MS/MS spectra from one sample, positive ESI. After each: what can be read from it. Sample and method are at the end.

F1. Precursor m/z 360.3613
360.360 <100> (C25H46N+ (precursor))
268.298 <16> (C18H38N+ loss of C7H8)
91.054 <7> (C7H7+)
119.085 <4> (C9H11+)
240.267 <1> (C16H34N+)
58.065 <1> (C3H8N+)
Ion formula C25H46N+; adduct and structure open. Class: Benzene and substituted derivatives. Estimated probability 1.00. Retention 9.7 min.

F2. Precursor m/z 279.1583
149.023 <100> (C8H5O3+)
95.085 <3> (C7H11+)
[M+H]+, C16H22O4, CCCCOC(=O)c1ccccc1C(=O)OCCCC, Dibutyl phthalate [level 2] No standard was run, so an isomer is possible. (Benzenoids / Benzene and substituted derivatives). Retention 9.7 min.

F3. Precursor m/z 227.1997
227.199 <100> (C14H27O2+ (precursor))
109.100 <1> (C8H13+)
199.111 <1>
95.085 <1> (C7H11+)
Ion formula C14H27O2+; adduct and structure open. Estimated probability 0.98. Retention 9.8 min.

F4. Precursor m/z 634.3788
415.230 <100> (C21H35O8+)
203.127 <97> (C10H19O4+)
443.261 <63> (C23H39O8+)
125.095 <48> (C8H13O+)
143.069 <46> (C7H11O3+)
111.080 <27> (C7H11O+)
429.246 <21> (C22H37O8+)
175.096 <21> (C8H15O4+)
157.085 <21> (C8H13O3+)
189.111 <20> (C9H17O4+)
153.090 <15> (C9H13O2+)
97.101 <13> (C7H13+)
135.080 <13> (C9H11O+)
107.085 <12> (C8H11+)
Likely formula C31H52O12 ([M+NH4]+, ion C31H56NO12+). Estimated probability 0.99. Retention 10.0 min.

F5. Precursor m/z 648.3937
429.245 <100> (C22H37O8+)
203.126 <91> (C10H19O4+)
125.095 <51> (C8H13O+)
189.111 <51> (C9H17O4+)
443.261 <46> (C23H39O8+)
153.090 <19> (C9H13O2+)
111.080 <17> (C7H11O+)
97.100 <15> (C7H13+)
157.085 <15> (C8H13O3+)
135.079 <13> (C9H11O+)
171.100 <12> (C9H15O3+)
139.075 <12> (C8H11O2+)
157.121 <12> (C9H17O2+)
415.231 <11> (C21H35O8+)
Likely formula C32H54O12 ([M+NH4]+, ion C32H58NO12+). Estimated probability 0.99. Retention 10.1 min.

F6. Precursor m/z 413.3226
413.323 <100> (C22H46NaO5+ (precursor))
109.100 <1> (C8H13+)
125.095 <1> (C8H13O+)
Likely formula C22H46O5 ([M+Na]+, ion C22H46NaO5+). Class: Organooxygen compounds. Another ion of the same compound would help confirm this. Estimated probability 0.90. Retention 10.4 min.

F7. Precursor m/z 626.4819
283.261 <100> (C18H35O2+)
71.085 <17> (C5H11+)
85.101 <17> (C6H13+)
89.059 <16> (C4H9O2+)
133.085 <9> (C6H13O3+)
57.069 <8> (C4H9+)
111.116 <5> (C8H15+)
103.075 <3>
125.131 <3>
147.101 <3>
Likely formula C32H64O10 ([M+NH4]+, ion C32H68NO10+). Estimated probability 0.99. Retention 10.8 min.
Candidates for C32H64O10 [M+NH4]+, with the chance of each: CCCCCCCCCCCCCCCC(=O)OCCOCCOCCOCCOCCOCCOCCOCCO, p=50%; not listed, p=50%

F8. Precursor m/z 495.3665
363.287 <100> (C23H39O3+)
303.266 <72> (C21H35O+)
399.323 <39> (C27H43O2+ loss of C2H8O4)
385.308 <34> (C26H41O2+)
361.271 <30> (C23H37O3+)
367.297 <25> (C26H39O+)
89.059 <25>
157.085 <23> (C8H13O3+)
445.328 <19> (C28H45O4+ loss of CH6O2)
427.318 <17> (C28H43O3+ loss of CH8O3)
417.334 <16> (C27H45O3+ loss of C2H6O3)
345.277 <15> (C23H37O2+)
395.292 <15> (C27H39O2+)
325.287 <14>
Likely formula C29H50O6 ([M+H]+, ion C29H51O6+). Estimated probability 0.94. Retention 11.0 min.

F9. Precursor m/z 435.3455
399.323 <100> (C27H43O2+ loss of 2 H2O)
305.281 <81> (C21H37O+)
325.286 <36> (C24H37+)
301.287 <34> (C22H37+)
299.271 <34> (C22H35+)
417.335 <28> (C27H45O3+ loss of H2O)
385.308 <25> (C26H41O2+ loss of CH6O2)
157.085 <24> (C8H13O3+)
191.105 <20> (C12H15O2+)
95.085 <20> (C7H11+)
367.298 <17> (C26H39O+ loss of CH8O3)
109.100 <16> (C8H13+)
403.321 <15>
135.116 <15> (C10H15+)
Ion formula C27H47O4+; adduct and structure open. Estimated probability 1.00. Retention 11.4 min.

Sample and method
Source given for the study: environmental samples
Acquired on: LTQ Orbitrap Elite
Material: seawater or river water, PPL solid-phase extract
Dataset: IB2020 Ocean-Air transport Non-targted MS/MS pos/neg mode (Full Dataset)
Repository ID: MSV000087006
